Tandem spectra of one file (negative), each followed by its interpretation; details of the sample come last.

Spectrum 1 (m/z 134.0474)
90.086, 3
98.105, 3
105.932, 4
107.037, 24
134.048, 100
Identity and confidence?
Ion formula C5H4N5-; adduct and structure open. Eluted at 57.3 min. CE 37.
Peak assignments: 107.037: C4H3N4- loss of HCN; 134.048: C5H4N5- (precursor)

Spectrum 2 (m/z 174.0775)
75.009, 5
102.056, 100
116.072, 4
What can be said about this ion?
C7H12NO4-; most likely C7H13NO4 as [M-H]-. No structure assigned. Class: Carboxylic acids and derivatives. Eluted at 57.3 min. CE 37.
Peak assignments: 75.009: C2H3O3- loss of C5H9NO; 102.056: C4H8NO2- loss of C3H4O2

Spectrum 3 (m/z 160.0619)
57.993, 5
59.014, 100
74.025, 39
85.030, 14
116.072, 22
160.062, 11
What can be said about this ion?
C6H10NO4-; most likely C6H11NO4 as [M-H]-. No structure assigned. Eluted at 57.3 min. CE 37.
Possible structures for C6H11NO4 [M-H]- (probability): 4-[acetyl(hydroxy)amino]butanoic acid, CC(=O)N(O)CCCC(=O)O, p=0.26; not listed, p=0.74
Peak assignments: 57.993: CNO2-; 59.014: C2H3O2-; 74.025: C2H4NO2- loss of C4H6O2; 85.030: C4H5O2- loss of C2H5NO2; 116.072: C5H10NO2- loss of CO2; 160.062: C6H10NO4- (precursor)

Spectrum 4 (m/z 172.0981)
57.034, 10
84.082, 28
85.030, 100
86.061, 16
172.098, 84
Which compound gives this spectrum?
C8H14NO3-; most likely C8H15NO3 as [M-H]-. No structure assigned. Eluted at 57.4 min. CE 37.
Possible structures for C8H15NO3 [M-H]- (probability): CC(C)(C(=O)O)N1CCOCC1, p=0.33; not listed, p=0.67
Peak assignments: 57.034: C3H5O-; 84.082: C5H10N- loss of C3H4O3; 85.030: C4H5O2- loss of C4H9NO; 86.061: C4H8NO- loss of C4H6O2; 172.098: C8H14NO3- (precursor)

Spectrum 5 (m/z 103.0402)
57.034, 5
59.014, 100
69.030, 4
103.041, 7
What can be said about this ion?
Ion formula C4H7O3-; adduct and structure open. Eluted at 57.5 min. CE 37.
Peak assignments: 57.034: C3H5O- loss of CH2O2; 59.014: C2H3O2- loss of C2H4O; 103.041: C4H7O3- (precursor)

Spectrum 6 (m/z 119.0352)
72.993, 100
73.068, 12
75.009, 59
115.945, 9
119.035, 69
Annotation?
Ion formula C4H7O4-; adduct and structure open. Eluted at 57.5 min. CE 37.
Peak assignments: 72.993: C2HO3- loss of C2H6O; 75.009: C2H3O3- loss of C2H4O; 119.035: C4H7O4- (precursor)

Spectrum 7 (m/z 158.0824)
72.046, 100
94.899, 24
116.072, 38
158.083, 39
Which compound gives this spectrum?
C7H12NO3-; most likely C7H13NO3 as [M-H]-. No structure assigned. Eluted at 57.6 min. CE 37.
Peak assignments: 72.046: C3H6NO- loss of C4H6O2; 116.072: C5H10NO2- loss of C2H2O; 158.083: C7H12NO3- (precursor)

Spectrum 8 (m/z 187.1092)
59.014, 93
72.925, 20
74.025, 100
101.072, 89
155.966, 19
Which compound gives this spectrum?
C8H15N2O3-; most likely C8H16N2O3 as [M-H]-. No structure assigned. Class: Carboxylic acids and derivatives. Eluted at 57.6 min. CE 37.
Peak assignments: 59.014: C2H3O2-; 74.025: C2H4NO2-; 101.072: C4H9N2O- loss of C4H6O2

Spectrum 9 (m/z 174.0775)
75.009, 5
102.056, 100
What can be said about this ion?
C7H12NO4-; most likely C7H13NO4 as [M-H]-. No structure assigned. Class: Carboxylic acids and derivatives. Eluted at 57.7 min. CE 37.
Peak assignments: 75.009: C2H3O3- loss of C5H9NO; 102.056: C4H8NO2- loss of C3H4O2

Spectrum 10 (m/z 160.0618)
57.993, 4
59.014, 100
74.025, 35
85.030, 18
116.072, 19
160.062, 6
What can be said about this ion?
C6H10NO4-; most likely C6H11NO4 as [M-H]-. No structure assigned. Eluted at 57.7 min. CE 37.
Possible structures for C6H11NO4 [M-H]- (probability): 4-[acetyl(hydroxy)amino]butanoic acid, CC(=O)N(O)CCCC(=O)O, p=0.26; not listed, p=0.74
Peak assignments: 59.014: C2H3O2-; 74.025: C2H4NO2- loss of C4H6O2; 85.030: C4H5O2- loss of C2H5NO2; 116.072: C5H10NO2- loss of CO2; 160.062: C6H10NO4- (precursor)

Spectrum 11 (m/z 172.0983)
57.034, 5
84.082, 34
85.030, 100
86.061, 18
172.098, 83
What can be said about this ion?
C8H14NO3-; most likely C8H15NO3 as [M-H]-. No structure assigned. Eluted at 57.8 min. CE 37.
Possible structures for C8H15NO3 [M-H]- (probability): CC(C)(C(=O)O)N1CCOCC1, p=0.33; not listed, p=0.67
Peak assignments: 57.034: C3H5O-; 84.082: C5H10N- loss of C3H4O3; 85.030: C4H5O2- loss of C4H9NO; 86.061: C4H8NO- loss of C4H6O2; 172.098: C8H14NO3- (precursor)

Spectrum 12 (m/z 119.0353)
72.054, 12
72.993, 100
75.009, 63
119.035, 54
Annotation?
Ion formula C4H7O4-; adduct and structure open. Eluted at 57.9 min. CE 37.
Peak assignments: 72.993: C2HO3- loss of C2H6O; 75.009: C2H3O3- loss of C2H4O; 119.035: C4H7O4- (precursor)

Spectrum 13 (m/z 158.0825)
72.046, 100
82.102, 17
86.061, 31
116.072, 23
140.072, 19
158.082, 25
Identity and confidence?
C7H12NO3-; most likely C7H13NO3 as [M-H]-. No structure assigned. Eluted at 58.0 min. CE 37.
Peak assignments: 72.046: C3H6NO- loss of C4H6O2; 86.061: C4H8NO- loss of C3H4O2; 116.072: C5H10NO2- loss of C2H2O; 140.072: C7H10NO2- loss of H2O; 158.082: C7H12NO3- (precursor)

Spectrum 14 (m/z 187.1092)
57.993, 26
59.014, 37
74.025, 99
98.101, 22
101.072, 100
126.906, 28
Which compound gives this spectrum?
C8H15N2O3-; most likely C8H16N2O3 as [M-H]-. No structure assigned. Eluted at 58.1 min. CE 37.
Peak assignments: 57.993: CNO2-; 59.014: C2H3O2-; 74.025: C2H4NO2-; 101.072: C4H9N2O- loss of C4H6O2

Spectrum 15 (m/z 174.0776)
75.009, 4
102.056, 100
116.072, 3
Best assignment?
C7H12NO4-; most likely C7H13NO4 as [M-H]-. No structure assigned. Class: Carboxylic acids and derivatives. Eluted at 58.1 min. CE 37.
Peak assignments: 75.009: C2H3O3- loss of C5H9NO; 102.056: C4H8NO2- loss of C3H4O2

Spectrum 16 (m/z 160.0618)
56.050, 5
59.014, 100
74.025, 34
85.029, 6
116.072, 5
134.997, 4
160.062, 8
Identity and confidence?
C6H10NO4-; most likely C6H11NO4 as [M-H]-. No structure assigned. Eluted at 58.1 min. CE 37.
Possible structures for C6H11NO4 [M-H]- (probability): 4-[acetyl(hydroxy)amino]butanoic acid, CC(=O)N(O)CCCC(=O)O, p=0.26; not listed, p=0.74
Peak assignments: 56.050: C3H6N-; 59.014: C2H3O2-; 74.025: C2H4NO2- loss of C4H6O2; 85.029: C4H5O2- loss of C2H5NO2; 116.072: C5H10NO2- loss of CO2; 160.062: C6H10NO4- (precursor)

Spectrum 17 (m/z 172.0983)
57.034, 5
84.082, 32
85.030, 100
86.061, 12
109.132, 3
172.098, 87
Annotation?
C8H14NO3-; most likely C8H15NO3 as [M-H]-. No structure assigned. Eluted at 58.2 min. CE 37.
Possible structures for C8H15NO3 [M-H]- (probability): CC(C)(C(=O)O)N1CCOCC1, p=0.33; not listed, p=0.67
Peak assignments: 57.034: C3H5O-; 84.082: C5H10N- loss of C3H4O3; 85.030: C4H5O2- loss of C4H9NO; 86.061: C4H8NO- loss of C4H6O2; 172.098: C8H14NO3- (precursor)

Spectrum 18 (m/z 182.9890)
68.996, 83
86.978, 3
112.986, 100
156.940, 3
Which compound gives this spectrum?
Ion formula C3HF6O2-; adduct and structure open. Eluted at 58.3 min. CE 37.
Peak assignments: 68.996: CF3-; 112.986: C2F3O2- loss of CHF3

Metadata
Organism: Mus musculus
Instrument: Thermo Q Exactive Plus Orbitrap
Time: 60 min after glutamine
Material: primary hepatocytes
Treatment: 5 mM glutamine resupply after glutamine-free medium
Genotype: GLS2 knockout
Sample: chromatography: Other; HILICpak VT50 2D column (150 mm x 2.0 mm, 5 µm particle size, Shodex, Japan)
Study: GLS2KO vs WT mouse hepatocytes
Accession: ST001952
